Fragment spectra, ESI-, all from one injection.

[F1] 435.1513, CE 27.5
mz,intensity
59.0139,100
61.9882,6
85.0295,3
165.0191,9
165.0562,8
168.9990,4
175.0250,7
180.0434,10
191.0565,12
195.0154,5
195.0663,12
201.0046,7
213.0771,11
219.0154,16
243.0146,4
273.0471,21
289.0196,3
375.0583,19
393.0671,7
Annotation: Composition C18H27O12-; not identified further.
Assigned peaks: 59.0139: C2H3O2- | 165.0191: C8H5O4- | 165.0562: C9H9O3- | 175.0250: C6H7O6- | 180.0434: C9H8O4-• | 191.0565: C7H11O6- | 195.0154: C5H7O8- | 195.0663: C10H11O4- | 201.0046: C7H5O7- | 213.0771: C10H13O5- | 219.0154: C7H7O8- | 273.0471: C7H13O11-

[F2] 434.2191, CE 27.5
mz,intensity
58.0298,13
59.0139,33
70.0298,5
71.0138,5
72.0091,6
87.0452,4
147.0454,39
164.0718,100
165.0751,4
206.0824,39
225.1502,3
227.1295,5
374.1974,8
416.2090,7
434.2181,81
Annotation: Ion C23H32NO7-, likely [M-H]- of C23H33NO7; structure open. Class: Carboxylic acids and derivatives.
Assigned peaks: 58.0298: C2H4NO- | 59.0139: C2H3O2- | 70.0298: C3H4NO- | 71.0138: C3H3O2- | 72.0091: C2H2NO2- | 87.0452: C4H7O2- | 147.0454: C9H7O2- | 164.0718: C9H10NO2- | 206.0824: C11H12NO3- | 227.1295: C12H19O4- | 374.1974: C21H28NO5- | 416.2090: C23H30NO6- | 434.2181: C23H32NO7- (precursor)

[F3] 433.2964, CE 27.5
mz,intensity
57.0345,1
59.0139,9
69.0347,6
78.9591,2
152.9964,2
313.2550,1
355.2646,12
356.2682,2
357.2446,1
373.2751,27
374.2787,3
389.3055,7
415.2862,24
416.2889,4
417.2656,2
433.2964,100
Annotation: Composition C26H41O5-; not identified further. Class: Steroids and steroid derivatives.
Assigned peaks: 57.0345: C3H5O- | 59.0139: C2H3O2- | 69.0347: C4H5O- | 313.2550: C22H33O- | 355.2646: C24H35O2- | 357.2446: C23H33O3- | 373.2751: C24H37O3- | 415.2862: C26H39O4- | 417.2656: C25H37O5- | 433.2964: C26H41O5- (precursor)

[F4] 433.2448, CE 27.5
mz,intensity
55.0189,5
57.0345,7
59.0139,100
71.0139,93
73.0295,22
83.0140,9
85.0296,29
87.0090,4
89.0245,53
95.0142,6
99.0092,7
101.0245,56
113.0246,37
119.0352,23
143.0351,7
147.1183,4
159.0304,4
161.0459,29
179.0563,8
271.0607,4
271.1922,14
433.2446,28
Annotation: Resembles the [M-H]- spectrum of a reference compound (CC(O)C=CC1C(C)C(OC2OC(CO)C(O)C(O)C2O)C(O)CC1(C)C, m/z 389.2181); the precursor differs by +C2H4O. That gives C21H38O9 ([M-H]-). The scaffold is a hypothesis.
Assigned peaks: 55.0189: C3H3O- | 57.0345: C3H5O- | 59.0139: C2H3O2- | 71.0139: C3H3O2- | 73.0295: C3H5O2- | 83.0140: C4H3O2- | 85.0296: C4H5O2- | 87.0090: C3H3O3- | 89.0245: C3H5O3- | 95.0142: C5H3O2- | 99.0092: C4H3O3- | 101.0245: C4H5O3- | 113.0246: C5H5O3- | 119.0352: C4H7O4- | 143.0351: C6H7O4- | 159.0304: C6H7O5- | 161.0459: C6H9O5- | 271.1922: C15H27O4- | 433.2446: C21H37O9- (precursor)

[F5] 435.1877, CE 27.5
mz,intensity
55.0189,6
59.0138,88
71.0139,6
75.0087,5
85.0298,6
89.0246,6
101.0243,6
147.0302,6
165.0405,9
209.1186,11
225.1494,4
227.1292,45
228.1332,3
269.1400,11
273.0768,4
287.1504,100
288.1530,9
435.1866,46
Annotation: Composition C19H31O11-; not identified further.
Assigned peaks: 55.0189: C3H3O- | 59.0138: C2H3O2- | 71.0139: C3H3O2- | 75.0087: C2H3O3- | 85.0298: C4H5O2- | 89.0246: C3H5O3- | 101.0243: C4H5O3- | 147.0302: C5H7O5- | 165.0405: C5H9O6- | 209.1186: C12H17O3- | 227.1292: C12H19O4- | 269.1400: C14H21O5- | 287.1504: C14H23O6- | 435.1866: C19H31O11- (precursor)

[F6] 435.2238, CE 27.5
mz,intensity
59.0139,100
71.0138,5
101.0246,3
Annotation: Precursor ion composition C20H35O10-; no structure assigned.
Assigned peaks: 59.0139: C2H3O2- | 71.0138: C3H3O2-

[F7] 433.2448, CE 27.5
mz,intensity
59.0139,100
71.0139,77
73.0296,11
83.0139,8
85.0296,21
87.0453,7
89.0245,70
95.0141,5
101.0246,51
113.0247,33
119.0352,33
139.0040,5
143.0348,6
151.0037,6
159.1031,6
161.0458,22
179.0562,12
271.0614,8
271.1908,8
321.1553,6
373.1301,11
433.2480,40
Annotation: Composition C21H37O9-; not identified further.
Assigned peaks: 59.0139: C2H3O2- | 71.0139: C3H3O2- | 73.0296: C3H5O2- | 83.0139: C4H3O2- | 85.0296: C4H5O2- | 87.0453: C4H7O2- | 89.0245: C3H5O3- | 95.0141: C5H3O2- | 101.0246: C4H5O3- | 113.0247: C5H5O3- | 119.0352: C4H7O4- | 143.0348: C6H7O4- | 159.1031: C8H15O3- | 161.0458: C6H9O5- | 179.0562: C6H11O6- | 321.1553: C14H25O8- | 433.2480: C21H37O9- (precursor)

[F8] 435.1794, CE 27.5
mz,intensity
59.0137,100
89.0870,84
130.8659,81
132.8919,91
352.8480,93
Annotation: No annotation.

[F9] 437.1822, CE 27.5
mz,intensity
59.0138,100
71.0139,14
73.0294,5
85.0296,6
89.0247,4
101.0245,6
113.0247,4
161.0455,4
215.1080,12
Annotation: Composition C22H29O9-; not identified further.
Chance of each structure for C20H26O7 [M+CH3COO]-: 9% CC#CC#CC#CC=CCCC(CCO)OC1OC(CO)C(O)C(O)C1O | 7% CC#CC#CC#CC=CCC(CCCO)OC1OC(CO)C(O)C(O)C1O | 5% CC#CC#CC#CC=CCCCC(CO)OC1OC(CO)C(O)C(O)C1O | 79% something else
Assigned peaks: 59.0138: C2H3O2- | 71.0139: C3H3O2- | 73.0294: C3H5O2- | 85.0296: C4H5O2- | 101.0245: C4H5O3- | 161.0455: C6H9O5- | 215.1080: C14H15O2-

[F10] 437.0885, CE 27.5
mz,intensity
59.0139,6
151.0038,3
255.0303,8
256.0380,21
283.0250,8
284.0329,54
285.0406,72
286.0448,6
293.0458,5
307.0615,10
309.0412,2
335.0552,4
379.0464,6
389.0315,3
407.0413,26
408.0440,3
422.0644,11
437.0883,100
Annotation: Ion C23H17O9-, likely [M-H]- of C23H18O9; structure open.
Assigned peaks: 59.0139: C2H3O2- | 256.0380: C14H8O5-• | 284.0329: C15H8O6-• | 285.0406: C15H9O6- | 293.0458: C17H9O5- | 307.0615: C18H11O5- | 379.0464: C20H11O8- | 407.0413: C21H11O9- | 422.0644: C22H14O9-• | 437.0883: C23H17O9- (precursor)

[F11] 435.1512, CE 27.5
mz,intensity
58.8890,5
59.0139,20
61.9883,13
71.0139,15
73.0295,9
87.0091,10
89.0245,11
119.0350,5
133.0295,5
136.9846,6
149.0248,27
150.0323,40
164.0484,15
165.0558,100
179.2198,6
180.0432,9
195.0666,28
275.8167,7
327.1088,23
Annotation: Composition C18H27O12-; not identified further.
Assigned peaks: 59.0139: C2H3O2- | 71.0139: C3H3O2- | 73.0295: C3H5O2- | 87.0091: C3H3O3- | 89.0245: C3H5O3- | 119.0350: C4H7O4- | 133.0295: C8H5O2- | 149.0248: C8H5O3- | 150.0323: C8H6O3-• | 164.0484: C9H8O3-• | 165.0558: C9H9O3- | 195.0666: C10H11O4- | 327.1088: C15H19O8-

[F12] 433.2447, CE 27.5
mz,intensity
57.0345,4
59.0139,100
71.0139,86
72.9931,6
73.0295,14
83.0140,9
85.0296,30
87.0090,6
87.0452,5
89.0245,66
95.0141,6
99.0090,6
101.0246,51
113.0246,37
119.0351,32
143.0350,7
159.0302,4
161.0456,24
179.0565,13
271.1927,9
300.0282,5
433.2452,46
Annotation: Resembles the [M-H]- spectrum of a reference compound (CC(O)C=CC1C(C)C(OC2OC(CO)C(O)C(O)C2O)C(O)CC1(C)C, m/z 389.2181); the precursor differs by +C2H4O. So [M-H]- of C21H38O9. The formula is firmer than the structure. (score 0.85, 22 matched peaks).
Assigned peaks: 57.0345: C3H5O- | 59.0139: C2H3O2- | 71.0139: C3H3O2- | 72.9931: C2HO3- | 73.0295: C3H5O2- | 83.0140: C4H3O2- | 85.0296: C4H5O2- | 87.0090: C3H3O3- | 89.0245: C3H5O3- | 95.0141: C5H3O2- | 99.0090: C4H3O3- | 101.0246: C4H5O3- | 113.0246: C5H5O3- | 119.0351: C4H7O4- | 143.0350: C6H7O4- | 159.0302: C6H7O5- | 161.0456: C6H9O5- | 271.1927: C15H27O4- | 433.2452: C21H37O9- (precursor)

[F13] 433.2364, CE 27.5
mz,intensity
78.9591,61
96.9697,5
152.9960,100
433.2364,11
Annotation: Ion C21H38O7P-, likely [M-H]- of C21H39O7P; structure open. Class: Glycerophospholipids.
Assigned peaks: 78.9591: O3P- | 96.9697: H2O4P- | 152.9960: C3H6O5P- | 433.2364: C21H38O7P- (precursor)

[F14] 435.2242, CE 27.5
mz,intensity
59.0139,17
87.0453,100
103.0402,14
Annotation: Composition C20H35O10-; not identified further.
Assigned peaks: 59.0139: C2H3O2- | 87.0453: C4H7O2- | 103.0402: C4H7O3-

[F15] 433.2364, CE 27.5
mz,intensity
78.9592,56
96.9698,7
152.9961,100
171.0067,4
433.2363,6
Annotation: Ion C21H38O7P-, likely [M-H]- of C21H39O7P; structure open. Class: Glycerophospholipids.
Assigned peaks: 78.9592: O3P- | 96.9698: H2O4P- | 152.9961: C3H6O5P- | 433.2363: C21H38O7P- (precursor)

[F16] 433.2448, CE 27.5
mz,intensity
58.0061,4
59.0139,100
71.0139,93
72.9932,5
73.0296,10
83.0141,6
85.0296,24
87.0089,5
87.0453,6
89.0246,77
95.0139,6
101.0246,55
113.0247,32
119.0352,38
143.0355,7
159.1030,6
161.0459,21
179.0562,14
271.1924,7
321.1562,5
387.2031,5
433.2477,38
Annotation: Ion C21H37O9-, likely [M-H]- of C21H38O9; structure open.
Assigned peaks: 59.0139: C2H3O2- | 71.0139: C3H3O2- | 72.9932: C2HO3- | 73.0296: C3H5O2- | 83.0141: C4H3O2- | 85.0296: C4H5O2- | 87.0089: C3H3O3- | 87.0453: C4H7O2- | 89.0246: C3H5O3- | 95.0139: C5H3O2- | 101.0246: C4H5O3- | 113.0247: C5H5O3- | 119.0352: C4H7O4- | 143.0355: C6H7O4- | 159.1030: C8H15O3- | 161.0459: C6H9O5- | 179.0562: C6H11O6- | 271.1924: C15H27O4- | 321.1562: C14H25O8- | 387.2031: C19H31O8- | 433.2477: C21H37O9- (precursor)

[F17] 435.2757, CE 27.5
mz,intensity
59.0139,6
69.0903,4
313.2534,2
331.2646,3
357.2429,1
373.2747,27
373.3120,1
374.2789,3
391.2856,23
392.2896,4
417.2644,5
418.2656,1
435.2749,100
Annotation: Ion C25H39O6-, likely [M-H]- of C25H40O6; structure open.
Assigned peaks: 59.0139: C2H3O2- | 331.2646: C22H35O2- | 373.2747: C24H37O3- | 391.2856: C24H39O4- | 417.2644: C25H37O5- | 435.2749: C25H39O6- (precursor)

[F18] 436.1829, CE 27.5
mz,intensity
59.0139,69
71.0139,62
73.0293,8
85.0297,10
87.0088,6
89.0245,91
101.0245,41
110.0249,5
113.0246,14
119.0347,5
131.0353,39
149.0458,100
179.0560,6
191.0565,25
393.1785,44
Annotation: Composition C18H30NO11-; not identified further.
Assigned peaks: 59.0139: C2H3O2- | 71.0139: C3H3O2- | 73.0293: C3H5O2- | 85.0297: C4H5O2- | 87.0088: C3H3O3- | 89.0245: C3H5O3- | 101.0245: C4H5O3- | 110.0249: C5H4NO2- | 113.0246: C5H5O3- | 119.0347: C4H7O4- | 131.0353: C5H7O4- | 149.0458: C5H9O5- | 179.0560: C6H11O6- | 191.0565: C7H11O6- | 393.1785: C17H29O10-

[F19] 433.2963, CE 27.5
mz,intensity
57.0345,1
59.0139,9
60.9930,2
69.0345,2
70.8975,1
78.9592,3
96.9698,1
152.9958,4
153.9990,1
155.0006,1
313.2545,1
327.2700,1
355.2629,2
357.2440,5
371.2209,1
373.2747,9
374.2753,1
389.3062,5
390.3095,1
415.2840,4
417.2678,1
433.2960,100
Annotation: Composition C26H41O5-; not identified further. Class: Steroids and steroid derivatives.
Assigned peaks: 57.0345: C3H5O- | 59.0139: C2H3O2- | 60.9930: CHO3- | 69.0345: C4H5O- | 313.2545: C22H33O- | 327.2700: C23H35O- | 357.2440: C23H33O3- | 373.2747: C24H37O3- | 389.3062: C25H41O3- | 433.2960: C26H41O5- (precursor)

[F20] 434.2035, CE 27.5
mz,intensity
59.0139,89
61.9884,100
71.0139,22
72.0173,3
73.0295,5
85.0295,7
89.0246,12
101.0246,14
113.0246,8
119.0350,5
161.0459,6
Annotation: Tentative composition C19H32NO10-.
Assigned peaks: 59.0139: C2H3O2- | 71.0139: C3H3O2- | 73.0295: C3H5O2- | 85.0295: C4H5O2- | 89.0246: C3H5O3- | 101.0246: C4H5O3- | 113.0246: C5H5O3- | 119.0350: C4H7O4- | 161.0459: C6H9O5-

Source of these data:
Organism listed for the study: Platycodon grandiflorus
Acquired on: Q Exactive
Title: Reference metabolome of Platycodon grandiflorus, several tissues, redundant spectra removed
